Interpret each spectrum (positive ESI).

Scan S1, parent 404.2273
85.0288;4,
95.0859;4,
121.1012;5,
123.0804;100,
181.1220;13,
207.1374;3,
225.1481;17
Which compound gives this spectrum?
Ion C19H34NO8+, likely [M+NH4]+ of C19H30O8; structure open. Collision energy 27.5.
Possible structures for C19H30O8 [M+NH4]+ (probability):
- CC1=CC(=O)CC(C)(C)C1C1OC1C(C)OC1OC(CO)C(O)C(O)C1O (in silico) (0.07)
- CC(=O)CCC1=C(C)C(=O)C(OC2OC(CO)C(O)C(O)C2O)CC1(C)C (0.06)
- something else (0.87)

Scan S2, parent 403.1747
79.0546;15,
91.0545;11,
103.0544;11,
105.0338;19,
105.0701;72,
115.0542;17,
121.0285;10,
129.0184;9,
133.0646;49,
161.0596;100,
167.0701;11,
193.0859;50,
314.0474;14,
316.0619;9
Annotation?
Ion C22H27O7+, likely [M+H]+ of C22H26O7; structure open. Collision energy 27.5.
Possible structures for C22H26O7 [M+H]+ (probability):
- COc1cc(C=CCOCC=Cc2cc(OC)c(O)c(OC)c2)cc(OC)c1O (0.44)
- COc1cc(C=CCc2c(C=CCO)cc(OC)c(O)c2OC)cc(OC)c1O (0.04)
- COc1cc(C=C(C)Oc2c(OC)cc(C=CCO)cc2OC)cc(OC)c1O (in silico) (0.03)
- something else (0.49)

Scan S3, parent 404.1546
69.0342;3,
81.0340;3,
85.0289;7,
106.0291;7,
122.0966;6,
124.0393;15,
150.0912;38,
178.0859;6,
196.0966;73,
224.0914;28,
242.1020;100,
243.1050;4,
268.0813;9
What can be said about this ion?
Composition C17H26NO10+; not identified further. Collision energy 27.5.

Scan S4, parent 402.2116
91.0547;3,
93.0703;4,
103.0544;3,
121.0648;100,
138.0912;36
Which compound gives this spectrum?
The ion is best explained as C19H32NO8+. Collision energy 27.5.

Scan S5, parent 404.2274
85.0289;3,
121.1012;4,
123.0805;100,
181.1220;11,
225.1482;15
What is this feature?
Ion C19H34NO8+, likely [M+NH4]+ of C19H30O8; structure open. Collision energy 27.5.
Possible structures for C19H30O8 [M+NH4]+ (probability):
- CC1=CC(=O)CC(C)(C)C1C1OC1C(C)OC1OC(CO)C(O)C(O)C1O (in silico) (0.07)
- CC(=O)CCC1=C(C)C(=O)C(OC2OC(CO)C(O)C(O)C2O)CC1(C)C (0.06)
- something else (0.87)

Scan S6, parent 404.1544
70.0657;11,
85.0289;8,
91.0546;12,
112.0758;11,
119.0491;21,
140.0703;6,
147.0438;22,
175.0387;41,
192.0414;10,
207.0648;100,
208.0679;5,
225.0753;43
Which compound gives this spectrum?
Composition C17H26NO10+; not identified further. Likely class: Organooxygen compounds. Collision energy 27.5.

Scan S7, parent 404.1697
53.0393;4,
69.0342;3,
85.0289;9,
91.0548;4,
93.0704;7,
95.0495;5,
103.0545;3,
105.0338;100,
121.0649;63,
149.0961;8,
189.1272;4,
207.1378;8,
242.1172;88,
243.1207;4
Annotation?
Ion C21H26NO7+, likely [M+H]+ of C21H25NO7; structure open. Likely class: Organooxygen compounds. Collision energy 27.5.
Possible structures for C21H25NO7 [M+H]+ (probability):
- O=C(NCCc1ccc(OC2OC(CO)C(O)C(O)C2O)cc1)c1ccccc1 (in silico) (0.19)
- O=C(NCCc1ccccc1OC1OC(CO)C(O)C(O)C1O)c1ccccc1 (in silico) (0.04)
- something else (0.77)

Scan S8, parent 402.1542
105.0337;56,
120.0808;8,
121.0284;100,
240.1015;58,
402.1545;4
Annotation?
Composition C21H24NO7+; not identified further. Collision energy 27.5.

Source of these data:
Source given for the study: Houttuynia cordata
Instrument: Q Exactive
Data set: Reference metabolome of Houttuynia cordata, several tissues, redundant spectra removed
